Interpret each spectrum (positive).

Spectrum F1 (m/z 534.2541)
(81.0700, 12%) <C6H9+>
(95.0856, 16%) <C7H11+>
(107.0855, 15%) <C8H11+>
(109.0647, 12%) <C7H9O+>
(109.1011, 13%) <C8H13+>
(119.0854, 13%) <C9H11+>
(121.1011, 15%)
(133.1009, 11%)
(145.1011, 13%) <C11H13+>
(147.1169, 11%) <C11H15+>
(155.0702, 100%) <C8H11O3+>
(159.1170, 11%) <C12H15+>
(241.1057, 13%)
(499.2650, 17%)
Ion C24H40NO12+, likely [M+NH4]+ of C24H36O12; structure open. RT = 591 s.
Chance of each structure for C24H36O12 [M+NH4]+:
  CC1CC(=O)OC(C)CC(=O)OC(C)CC(=O)OC(C)CC(=O)OC(C)CC(=O)OC(C)CC(=O)O1 (0.37)
  not listed (0.63)

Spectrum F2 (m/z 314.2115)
(81.0700, 18%) <C6H9+>
(95.0855, 19%) <C7H11+>
(107.0855, 9%) <C8H11+>
(109.1012, 11%) <C8H13+>
(121.1012, 12%)
(155.1430, 17%) <C10H19O+ (loss of C10H9NO)>
(172.0755, 23%) <C11H10NO+ (loss of C9H18O)>
(186.0907, 8%) <C12H12NO+ (loss of C8H16O)>
(261.2212, 13%)
(268.1686, 16%) <C18H22NO+ (loss of C2H6O)>
(279.2314, 28%)
(296.2006, 64%) <C20H26NO+ (loss of H2O)>
(296.2564, 10%)
(314.2102, 100%) <C20H28NO2+ precursor>
Composition C20H28NO2+; not identified further. RT = 593 s

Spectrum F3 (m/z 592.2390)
(81.0699, 36%) <C6H9+>
(93.0699, 41%) <C7H9+>
(95.0128, 100%) <C5H3O2+>
(95.0491, 31%) <C6H7O+>
(95.0854, 42%) <C7H11+>
(107.0856, 39%) <C8H11+>
(109.0649, 47%) <C7H9O+>
(109.1013, 40%) <C8H13+>
(119.0856, 40%) <C9H11+>
(133.1010, 34%)
(145.1011, 39%) <C11H13+>
(147.1171, 32%) <C11H15+>
(185.1322, 31%) <C14H17+>
(231.1379, 65%) <C15H19O2+>
Ion C29H38NO12+, likely [M+NH4]+ of C29H34O12; structure open. Likely class: Prenol lipids. RT = 596 s

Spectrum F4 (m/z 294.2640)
(81.0700, 4%)
(85.1013, 20%) <C6H13+>
(89.0597, 100%)
(93.0699, 3%)
(95.0855, 4%)
(107.0703, 6%) <C4H11O3+ (loss of C11H25NO)>
(107.0854, 3%)
(109.1012, 3%)
(121.1011, 4%)
(133.0859, 29%)
(151.0965, 85%) <C6H15O4+ (loss of C9H21N)>
(248.1153, 4%)
(276.1098, 4%)
(277.2382, 25%) <C15H33O4+ (loss of NH3)>
Ion C15H36NO4+, likely [M+NH4]+ of C15H32O4; structure open. RT = 603 s.
Chance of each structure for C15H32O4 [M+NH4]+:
  2-[2-(2-nonoxyethoxy)ethoxy]ethanol, CCCCCCCCCOCCOCCOCCO (0.45)
  2-[2-[2-(7-methyloctoxy)ethoxy]ethoxy]ethanol, CC(C)CCCCCCOCCOCCOCCO (0.04)
  not listed (0.51)

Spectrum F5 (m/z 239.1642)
(81.0700, 20%) <C6H9+ (loss of C8H14O3)>
(95.0855, 39%) <C7H11+ (loss of C7H12O3)>
(105.0699, 12%) <C8H9+ (loss of C6H14O3)>
(107.0855, 15%) <C8H11+ (loss of C6H12O3)>
(109.0647, 24%) <C7H9O+ (loss of C7H14O2)>
(109.1012, 22%) <C8H13+ (loss of C6H10O3)>
(119.0855, 16%) <C9H11+ (loss of C5H12O3)>
(121.1011, 18%)
(123.0803, 88%)
(161.1326, 14%) <C12H17+ (loss of C2H6O3)>
(179.1429, 100%) <C12H19O+ (loss of C2H4O2)>
(203.1795, 12%)
(207.1378, 47%) <C13H19O2+ (loss of CH4O)>
(239.1642, 20%) <C14H23O3+ precursor>
Level 3: related to the [M+H]+ ion of Methyl jasmonate, CCC=CCC1C(=O)CCC1CC(=O)OC, with +CH2 (+14.0157 Da). Ion C14H23O3+, neutral C14H22O3. The formula is firmer than the structure. RT = 603 s

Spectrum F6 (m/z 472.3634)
(81.0700, 6%) <C6H9+>
(93.0700, 4%) <C7H9+>
(95.0855, 6%) <C7H11+>
(107.0855, 5%) <C8H11+>
(121.1011, 5%)
(144.1018, 10%) <C7H14NO2+>
(145.1011, 6%) <C11H13+>
(187.1480, 8%) <C14H19+>
(236.1493, 100%) <C10H22NO5+>
(257.1898, 10%) <C18H25O+>
(347.2582, 15%)
(454.3524, 26%) <C26H48NO5+ (loss of H2O)>
(455.2358, 5%)
(472.3633, 85%) <C26H50NO6+ precursor>
lyso-DGTS or lyso-DGTA betaine lipid; LDGTS 16:1; C26H49NO6; [M+H]+. RT = 605 s

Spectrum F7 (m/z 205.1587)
(107.0855, 8%) <C8H11+ (loss of C6H10O)>
(109.1012, 8%) <C8H13+ (loss of C6H8O)>
(119.0855, 6%) <C9H11+ (loss of C5H10O)>
(121.0647, 8%) <C8H9O+ (loss of C6H12)>
(121.1011, 11%)
(135.0804, 7%) <C9H11O+ (loss of C5H10)>
(135.1167, 9%) <C10H15+ (loss of C4H6O)>
(145.1011, 14%) <C11H13+ (loss of C3H8O)>
(147.1167, 7%) <C11H15+ (loss of C3H6O)>
(149.0960, 8%) <C10H13O+ (loss of C4H8)>
(159.1169, 5%) <C12H15+ (loss of C2H6O)>
(163.1116, 14%) <C11H15O+ (loss of C3H6)>
(187.1480, 14%) <C14H19+ (loss of H2O)>
(205.1586, 100%) <C14H21O+ precursor>
Composition C14H21O+; not identified further. RT = 609 s

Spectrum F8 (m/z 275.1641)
(85.0649, 31%) <C5H9O+ (loss of C12H14O2)>
(119.0855, 33%) <C9H11+ (loss of C8H12O3)>
(121.1011, 35%)
(137.0960, 65%) <C9H13O+ (loss of C8H10O2)>
(145.1011, 29%) <C11H13+ (loss of C6H10O3)>
(147.1167, 50%) <C11H15+ (loss of C6H8O3)>
(175.0753, 37%) <C11H11O2+ (loss of C6H12O)>
(177.0909, 46%) <C11H13O2+ (loss of C6H10O)>
(205.1586, 36%) <C14H21O+ (loss of C3H2O2)>
(217.1586, 29%) <C15H21O+ (loss of C2H2O2)>
(219.1016, 100%) <C13H15O3+ (loss of C4H8)>
(233.1535, 46%) <C15H21O2+ (loss of C2H2O)>
(257.1900, 40%)
(275.1642, 62%) <C17H23O3+ precursor>
Composition C17H23O3+; not identified further. RT = 609 s

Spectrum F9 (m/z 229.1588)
(95.0855, 57%) <C7H11+ (loss of C9H10O)>
(105.0698, 6%) <C8H9+ (loss of C8H12O)>
(119.0854, 20%) <C9H11+ (loss of C7H10O)>
(123.0803, 63%)
(133.0647, 4%) <C9H9O+ (loss of C7H12)>
(133.1011, 3%)
(145.1010, 6%) <C11H13+ (loss of C5H8O)>
(159.0804, 3%) <C11H11O+ (loss of C5H10)>
(159.1167, 5%) <C12H15+ (loss of C4H6O)>
(169.1009, 3%) <C13H13+ (loss of C3H8O)>
(171.1166, 3%) <C13H15+ (loss of C3H6O)>
(173.0957, 3%) <C12H13O+ (loss of C4H8)>
(211.1477, 4%) <C16H19+ (loss of H2O)>
(229.1586, 100%) <C16H21O+ precursor>
Composition C16H21O+; not identified further. RT = 614 s

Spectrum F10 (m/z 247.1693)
(95.0855, 6%) <C7H11+ (loss of C9H12O2)>
(107.0854, 6%) <C8H11+ (loss of C8H12O2)>
(119.0855, 6%) <C9H11+ (loss of C7H12O2)>
(121.1011, 7%)
(124.0869, 6%)
(131.0855, 6%) <C10H11+ (loss of C6H12O2)>
(145.1010, 12%) <C11H13+ (loss of C5H10O2)>
(159.1167, 7%) <C12H15+ (loss of C4H8O2)>
(161.1323, 6%) <C12H17+ (loss of C4H6O2)>
(173.0961, 6%) <C12H13O+ (loss of C4H10O)>
(177.0908, 7%) <C11H13O2+ (loss of C5H10)>
(187.1479, 10%) <C14H19+ (loss of C2H4O2)>
(229.1587, 8%) <C16H21O+ (loss of H2O)>
(247.1691, 100%) <C16H23O2+ precursor>
Composition C16H23O2+; not identified further. RT = 618 s

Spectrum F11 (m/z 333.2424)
(81.0700, 13%) <C6H9+>
(93.0699, 11%) <C7H9+>
(95.0855, 11%) <C7H11+>
(107.0855, 11%) <C8H11+>
(109.1012, 100%) <C8H13+>
(119.0855, 13%) <C9H11+>
(127.1116, 11%) <C8H15O+>
(133.1012, 8%)
(145.1010, 8%) <C11H13+ (loss of C10H20O3)>
(147.1168, 8%) <C11H15+ (loss of C10H18O3)>
(151.1117, 28%) <C10H15O+ (loss of C11H18O2)>
(301.2166, 12%) <C20H29O2+ (loss of CH4O)>
(315.1957, 8%)
(333.2441, 15%) <C21H33O3+ precursor>
Composition C21H33O3+; not identified further. RT = 621 s

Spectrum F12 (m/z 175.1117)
(81.0700, 7%) <C6H9+ (loss of C6H6O)>
(83.0855, 5%) <C6H11+ (loss of C6H4O)>
(91.0543, 7%) <C7H7+ (loss of C5H8O)>
(105.0698, 22%) <C8H9+ (loss of C4H6O)>
(119.0855, 35%) <C9H11+ (loss of C3H4O)>
(121.0646, 6%) <C8H9O+ (loss of C4H6)>
(133.0649, 7%) <C9H9O+ (loss of C3H6)>
(133.1011, 29%)
(142.0776, 7%) <C11H10+•>
(147.0805, 13%) <C10H11O+ (loss of C2H4)>
(147.1168, 13%) <C11H15+ (loss of CO)>
(157.1011, 8%) <C12H13+ (loss of H2O)>
(160.0881, 12%) <C11H12O+•>
(175.1114, 100%) <C12H15O+ precursor>
Composition C12H15O+; not identified further. RT = 624 s

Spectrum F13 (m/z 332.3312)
(91.0542, 40%) <C7H7+>
(119.0854, 1%)
(240.2684, 26%) <C16H34N+ (loss of C7H8)>
(272.2087, 2%)
(315.1952, 2%)
(332.3310, 100%) <C23H42N+ precursor>
Composition C23H42N+; not identified further. Likely class: Benzene and substituted derivatives. RT = 629 s

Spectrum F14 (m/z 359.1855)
(83.0492, 62%) <C5H7O+>
(95.0855, 14%) <C7H11+>
(107.0854, 13%) <C8H11+>
(109.1012, 13%) <C8H13+>
(119.0854, 11%) <C9H11+>
(143.0855, 12%) <C11H11+>
(147.1167, 11%) <C11H15+>
(171.1167, 19%) <C13H15+ (loss of C8H12O5)>
(199.1115, 76%) <C14H15O+ (loss of C7H12O4)>
(227.1067, 18%) <C15H15O2+ (loss of C6H12O3)>
(231.1379, 100%) <C15H19O2+ (loss of C6H8O3)>
(259.1327, 92%) <C16H19O3+ (loss of C5H8O2)>
(277.1426, 11%) <C16H21O4+ (loss of C5H6O)>
(359.1836, 16%) <C21H27O5+ precursor>
Composition C21H27O5+; not identified further. RT = 630 s

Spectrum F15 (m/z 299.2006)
(81.0700, 17%) <C6H9+>
(95.0855, 23%) <C7H11+>
(107.0854, 17%) <C8H11+ (loss of C12H16O2)>
(109.1011, 15%) <C8H13+ (loss of C12H14O2)>
(119.0854, 12%) <C9H11+ (loss of C11H16O2)>
(121.1011, 15%)
(133.1010, 15%)
(135.0803, 100%) <C9H11O+ (loss of C11H16O)>
(145.1011, 16%) <C11H13+ (loss of C9H14O2)>
(159.1167, 12%) <C12H15+ (loss of C8H12O2)>
(197.1322, 13%) <C15H17+ (loss of C5H10O2)>
(253.1949, 12%) <C19H25+ (loss of CH2O2)>
(281.1899, 18%) <C20H25O+ (loss of H2O)>
(299.2003, 88%) <C20H27O2+ precursor>
Composition C20H27O2+; not identified further. RT = 633 s

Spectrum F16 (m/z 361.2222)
(81.0700, 5%) <C6H9+>
(93.0699, 5%) <C7H9+>
(95.0854, 7%) <C7H11+>
(104.9680, 5%)
(107.0855, 6%) <C8H11+>
(109.1011, 6%) <C8H13+>
(119.0855, 5%) <C9H11+>
(121.1012, 4%)
(122.9783, 4%)
(129.0181, 100%) <C5H5O4+>
(133.1010, 4%)
(145.1013, 4%) <C11H13+>
(157.0131, 8%) <C6H5O5+>
(185.0807, 59%) <C9H13O4+ (loss of C9H20O3)>
Tributyl citrate, CCCCOC(=O)CC(O)(CC(=O)OCCCC)C(=O)OCCCC or a close isomer (C18H32O7, [M+H]+). Likely class: Carboxylic acids and derivatives. RT = 634 s.
Chance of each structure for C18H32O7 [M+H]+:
  Tributyl citrate, CCCCOC(=O)CC(O)(CC(=O)OCCCC)C(=O)OCCCC (0.28)
  tris(2-methylpropyl) 2-hydroxypropane-1,2,3-tricarboxylate, CC(C)COC(=O)CC(O)(CC(=O)OCC(C)C)C(=O)OCC(C)C (0.04)
  not listed (0.68)

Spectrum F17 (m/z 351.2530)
(81.0700, 17%) <C6H9+>
(93.0699, 12%) <C7H9+>
(95.0855, 20%) <C7H11+>
(107.0854, 17%) <C8H11+>
(109.1011, 21%) <C8H13+>
(119.0854, 14%) <C9H11+>
(121.1011, 18%)
(133.1011, 13%)
(135.0802, 13%) <C9H11O+>
(137.0960, 38%) <C9H13O+>
(149.0958, 13%) <C10H13O+>
(177.1271, 14%) <C12H17O+ (loss of C9H18O3)>
(319.2264, 100%) <C20H31O3+ (loss of CH4O)>
(351.2528, 15%) <C21H35O4+ precursor>
Ion C21H35O4+, likely [M+H]+ of C21H34O4; structure open. RT = 638 s

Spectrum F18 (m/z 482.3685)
(81.0700, 27%) <C6H9+>
(89.0598, 51%) <C4H9O2+>
(93.0699, 30%) <C7H9+>
(95.0856, 28%) <C7H11+>
(107.0856, 26%) <C8H11+>
(109.0651, 18%) <C7H9O+>
(109.1012, 24%) <C8H13+>
(119.0855, 18%) <C9H11+>
(121.1010, 21%)
(133.0859, 39%)
(133.1010, 25%)
(147.1167, 18%) <C11H15+>
(227.2005, 100%) <C14H27O2+>
(239.1490, 51%) <C10H23O6+>
Ion C24H52NO8+, likely [M+NH4]+ of C24H48O8; structure open. RT = 640 s.
Chance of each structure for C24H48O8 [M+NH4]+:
  CCCCCCCCCCCC(=O)OCCOCCOCCOCCOCCOCCO (0.44)
  not listed (0.56)

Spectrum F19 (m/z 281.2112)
(81.0700, 24%) <C6H9+>
(83.0492, 43%) <C5H7O+ (loss of C12H22O2)>
(95.0854, 24%) <C7H11+ (loss of C10H18O3)>
(107.0854, 15%) <C8H11+ (loss of C9H18O3)>
(109.0647, 31%) <C7H9O+ (loss of C10H20O2)>
(109.1011, 28%) <C8H13+ (loss of C9H16O3)>
(119.0855, 14%) <C9H11+ (loss of C8H18O3)>
(123.1166, 15%) <C9H15+ (loss of C8H14O3)>
(133.1010, 25%)
(161.0960, 16%)
(189.1635, 15%) <C14H21+ (loss of C3H8O3)>
(207.1741, 100%) <C14H23O+ (loss of C3H6O2)>
(221.1898, 79%) <C15H25O+ (loss of C2H4O2)>
(249.1846, 86%) <C16H25O2+ (loss of CH4O)>
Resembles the [M+H]+ spectrum of Methyl jasmonate (CCC=CCC1C(=O)CCC1CC(=O)OC, m/z 225.1485); the precursor differs by +C4H8. So [M+H]+ of C17H28O3. Treat the relationship as a lead only. RT = 646 s

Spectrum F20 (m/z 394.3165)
(81.0699, 30%) <C6H9+>
(85.0648, 30%) <C5H9O+>
(89.0598, 28%) <C4H9O2+>
(93.0698, 39%) <C7H9+>
(95.0854, 37%) <C7H11+>
(105.0698, 23%) <C8H9+>
(107.0855, 40%) <C8H11+>
(109.1010, 30%) <C8H13+>
(113.0960, 100%) <C7H13O+>
(119.0854, 23%) <C9H11+>
(121.1010, 30%)
(133.1010, 26%)
(249.1846, 41%)
(281.2113, 40%) <C17H29O3+ (loss of C3H15NO3)>
Composition C20H44NO6+; not identified further. This ion alone may not settle the call. RT = 646 s

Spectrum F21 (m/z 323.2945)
(81.0699, 80%) <C6H9+>
(83.0856, 60%) <C6H11+>
(93.0698, 62%) <C7H9+>
(95.0854, 100%) <C7H11+>
(97.1011, 47%) <C7H13+>
(107.0854, 63%) <C8H11+>
(109.1011, 71%) <C8H13+>
(121.1010, 72%)
(123.1167, 46%) <C9H15+>
(149.1325, 46%) <C11H17+ (loss of C10H22O2)>
(165.0908, 53%)
(178.1670, 43%)
(291.1957, 66%)
(305.2470, 43%)
Composition C21H39O2+; not identified further. RT = 648 s

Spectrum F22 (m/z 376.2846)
(81.0700, 56%) <C6H9+>
(85.0649, 56%) <C5H9O+>
(93.0698, 45%) <C7H9+>
(95.0491, 65%) <C6H7O+>
(95.0855, 100%) <C7H11+>
(107.0855, 72%) <C8H11+>
(109.1012, 83%) <C8H13+>
(113.0597, 100%) <C6H9O2+>
(119.0855, 62%) <C9H11+>
(127.0753, 66%) <C7H11O2+>
(133.1011, 52%)
(147.1167, 73%) <C11H15+>
(149.0961, 48%) <C10H13O+>
(295.2265, 92%) <C18H31O3+ (loss of C5H7N)>
Composition C23H38NO3+; not identified further. RT = 648 s

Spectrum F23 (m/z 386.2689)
(96.0444, 23%) <C5H6NO+>
(109.1012, 30%) <C8H13+>
(124.0393, 51%) <C6H6NO2+>
(139.0389, 47%) <C7H7O3+>
(156.0655, 34%) <C7H10NO3+>
(171.1167, 31%) <C13H15+>
(201.1636, 81%) <C15H21+ (loss of C9H15NO3)>
(203.1795, 41%) <C15H23+ (loss of C9H13NO3)>
(207.1013, 34%) <C12H15O3+ (loss of C12H21N)>
(239.1794, 100%) <C18H23+ (loss of C6H13NO3)>
(241.1951, 31%) <C18H25+ (loss of C6H11NO3)>
(336.2318, 36%) <C23H30NO+ (loss of CH6O2)>
(354.2429, 85%) <C23H32NO2+ (loss of CH4O)>
(368.2588, 81%) <C24H34NO2+ (loss of H2O)>
Composition C24H36NO3+; not identified further. RT = 652 s.
Chance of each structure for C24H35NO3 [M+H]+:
  Ascosalipyrrolidinone B, CC=C(C)C1C(C)=CC2CC(C)CC(C)C2C1C(=O)C1=CC(C)(OC)NC1=O (0.17)
  CC=C(C)C1C(C)=CC2(C)CC(C)CCC2C1C(=O)C1=CC(C)(OC)NC1=O (in silico) (0.04)
  not listed (0.79)

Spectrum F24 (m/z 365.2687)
(81.0700, 24%) <C6H9+>
(93.0698, 13%) <C7H9+>
(95.0853, 26%) <C7H11+>
(107.0853, 18%) <C8H11+>
(109.1011, 21%) <C8H13+>
(121.1008, 16%)
(123.1168, 14%) <C9H15+>
(133.1011, 12%)
(135.1167, 16%) <C10H15+>
(145.1012, 12%) <C11H13+>
(305.2473, 76%) <C20H33O2+ (loss of C2H4O2)>
(319.2624, 21%) <C21H35O2+ (loss of CH2O2)>
(347.2578, 86%) <C22H35O3+ (loss of H2O)>
(365.2705, 100%) <C22H37O4+ precursor>
Composition C22H37O4+; not identified further. RT = 660 s

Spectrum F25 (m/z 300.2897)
(81.0701, 9%) <C6H9+>
(87.0441, 6%) <C4H7O2+>
(89.0597, 100%)
(95.0854, 12%) <C7H11+>
(103.0388, 20%)
(109.1013, 14%) <C8H13+ (loss of C10H25NO2)>
(123.1166, 8%) <C9H15+ (loss of C9H23NO2)>
(133.0858, 66%)
(177.1123, 12%)
(243.8851, 6%)
(283.1748, 58%)
(283.2625, 35%) <C18H35O2+ (loss of NH3)>
(290.7974, 5%)
(300.2931, 9%) <C18H38NO2+ precursor>
Composition C18H38NO2+; not identified further. Possibly formed in the source. RT = 660 s

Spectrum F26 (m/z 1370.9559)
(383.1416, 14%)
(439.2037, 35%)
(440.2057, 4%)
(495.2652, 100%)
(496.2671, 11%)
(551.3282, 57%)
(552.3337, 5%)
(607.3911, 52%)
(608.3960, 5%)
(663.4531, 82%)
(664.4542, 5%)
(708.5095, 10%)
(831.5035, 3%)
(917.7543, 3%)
No annotation. RT = 666 s

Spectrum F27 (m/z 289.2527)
(81.0701, 33%) <C6H9+>
(93.0698, 24%) <C7H9+ (loss of C13H24O)>
(95.0855, 43%) <C7H11+ (loss of C13H22O)>
(109.1012, 53%) <C8H13+ (loss of C12H20O)>
(121.1011, 29%)
(123.1167, 34%) <C9H15+ (loss of C11H18O)>
(135.1172, 25%) <C10H15+ (loss of C10H18O)>
(149.1324, 51%) <C11H17+ (loss of C9H16O)>
(161.1326, 30%) <C12H17+ (loss of C8H16O)>
(163.1482, 26%) <C12H19+ (loss of C8H14O)>
(175.1480, 34%) <C13H19+ (loss of C7H14O)>
(189.1634, 29%) <C14H21+ (loss of C6H12O)>
(271.2420, 100%) <C20H31+ (loss of H2O)>
(289.2521, 70%) <C20H33O+ precursor>
Composition C20H33O+; not identified further. RT = 671 s

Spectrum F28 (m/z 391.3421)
(81.0700, 5%) <C6H9+>
(83.0856, 5%) <C6H11+>
(85.1013, 16%) <C6H13+>
(89.0598, 100%)
(95.0857, 4%)
(97.1012, 4%)
(107.0702, 8%) <C4H11O3+>
(109.1010, 4%) <C8H13+>
(133.0859, 35%)
(149.0237, 4%)
(151.0965, 5%) <C6H15O4+>
(177.1125, 8%)
(195.1227, 23%) <C8H19O5+ (loss of C14H28)>
(391.3406, 7%) <C22H47O5+ precursor>
Composition C22H47O5+; not identified further. RT = 682 s

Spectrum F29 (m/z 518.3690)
(81.0700, 15%) <C6H9+>
(83.0856, 7%) <C6H11+>
(93.0700, 8%) <C7H9+>
(95.0855, 16%) <C7H11+>
(107.0855, 10%) <C8H11+>
(109.1011, 12%) <C8H13+>
(119.0854, 6%) <C9H11+>
(121.1009, 10%)
(123.1167, 6%) <C9H15+>
(125.0959, 7%) <C8H13O+>
(135.1167, 7%) <C10H15+>
(147.1169, 6%) <C11H15+>
(159.0652, 100%) <C7H11O4+>
(381.3000, 51%) <C23H41O4+ (loss of C4H11NO4)>
Ion C27H52NO8+, likely [M+NH4]+ of C27H48O8; structure open. RT = 683 s.
Chance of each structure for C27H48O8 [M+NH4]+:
  2,3-diacetyloxypropyl 12-acetyloxyoctadecanoate, CCCCCCC(CCCCCCCCCCC(=O)OCC(COC(C)=O)OC(C)=O)OC(C)=O (0.45)
  1,3-diacetyloxypropan-2-yl 12-acetyloxyoctadecanoate, CCCCCCC(CCCCCCCCCCC(=O)OC(COC(C)=O)COC(C)=O)OC(C)=O (0.07)
  CCCCCCCC(CCCCCCCCCC(=O)OCC(COC(C)=O)OC(C)=O)OC(C)=O (0.06)
  2,3-diacetyloxypropyl 9-acetyloxyoctadecanoate, CCCCCCCCCC(CCCCCCCC(=O)OCC(COC(C)=O)OC(C)=O)OC(C)=O (0.04)
  1,3-diacetyloxypropan-2-yl 10-acetyloxyoctadecanoate, CCCCCCCCC(CCCCCCCCC(=O)OC(COC(C)=O)COC(C)=O)OC(C)=O (0.03)
  not listed (0.35)

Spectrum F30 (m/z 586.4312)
(76.0395, 57%) <C2H6NO2+>
(81.0701, 9%) <C6H9+>
(83.0857, 8%) <C6H11+>
(93.0701, 12%) <C7H9+>
(95.0853, 12%) <C7H11+>
(97.0649, 9%) <C6H9O+>
(107.0854, 15%) <C8H11+>
(109.1010, 9%) <C8H13+>
(135.1167, 35%) <C10H15+>
(153.1273, 61%) <C10H17O+>
(171.1379, 14%) <C10H19O2+>
(228.1596, 100%) <C12H22NO3+>
(246.1702, 26%) <C12H24NO4+>
(586.4352, 9%) <C32H60NO8+ precursor>
Composition C32H60NO8+; not identified further. Likely class: Carboxylic acids and derivatives. RT = 685 s

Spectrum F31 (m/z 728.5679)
(81.0702, 19%) <C6H9+>
(93.0700, 10%) <C7H9+>
(95.0855, 22%) <C7H11+>
(109.1012, 87%) <C8H13+>
(119.0856, 18%) <C9H11+>
(121.1010, 12%)
(137.0960, 13%) <C9H13O+>
(173.1172, 16%) <C9H17O3+>
(397.2581, 100%) <C22H37O6+>
(475.3768, 14%)
(493.3889, 94%) <C30H53O5+>
(507.4040, 55%) <C31H55O5+>
(647.4949, 17%)
(679.5158, 9%) <C40H71O8+ (loss of CH7NO)>
Ion C41H78NO9+, likely [M+NH4]+ of C41H74O9; structure open. Likely class: Glycerolipids. RT = 690 s

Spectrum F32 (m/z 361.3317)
(81.0701, 33%) <C6H9+>
(85.1012, 95%) <C6H13+>
(89.0597, 100%)
(95.0853, 24%) <C7H11+>
(104.9678, 23%)
(107.0855, 23%) <C8H11+>
(109.1012, 20%) <C8H13+>
(122.9782, 19%)
(123.1167, 18%) <C9H15+>
(133.0861, 21%)
(151.0963, 45%) <C6H15O4+>
(163.1478, 17%) <C12H19+ (loss of C9H26O4)>
(207.1161, 19%)
(346.0561, 26%)
Ion C21H45O4+, likely [M+H]+ of C21H44O4; structure open. RT = 699 s.
Chance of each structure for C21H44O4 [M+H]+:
  2-[2-(2-pentadecoxyethoxy)ethoxy]ethanol, CCCCCCCCCCCCCCCOCCOCCOCCO (0.37)
  not listed (0.63)

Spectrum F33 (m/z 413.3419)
(81.0700, 22%) <C6H9+>
(83.0857, 13%) <C6H11+>
(93.0700, 9%) <C7H9+>
(95.0856, 24%) <C7H11+>
(97.1011, 10%) <C7H13+>
(109.1011, 21%) <C8H13+>
(121.1013, 11%)
(123.1170, 10%) <C9H15+>
(133.1014, 11%)
(135.1168, 11%) <C10H15+>
(149.1329, 13%) <C11H17+>
(173.0962, 10%) <C12H13O+>
(381.3166, 9%)
(413.3430, 100%) <C28H45O2+ precursor>
Composition C28H45O2+; not identified further. RT = 700 s.
Chance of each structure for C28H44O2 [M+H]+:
  1alpha-hydroxyvitamin D2, C=C1C(=CC=C2CCCC3(C)C2CCC3C(C)C=CC(C)C(C)C)CC(O)CC1O (0.08)
  campest-4-en-3,6-dione, CC(C)C(C)CCC(C)C1CCC2C3CC(=O)C4=CC(=O)CCC4(C)C3CCC12C (0.04)
  not listed (0.88)

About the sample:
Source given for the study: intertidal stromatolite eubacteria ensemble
Acquired on: Q Exactive
Setting: stromatolite barrage pool
Method: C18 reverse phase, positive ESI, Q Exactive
Site: S3
Material: pool water (dissolved organic matter)
Data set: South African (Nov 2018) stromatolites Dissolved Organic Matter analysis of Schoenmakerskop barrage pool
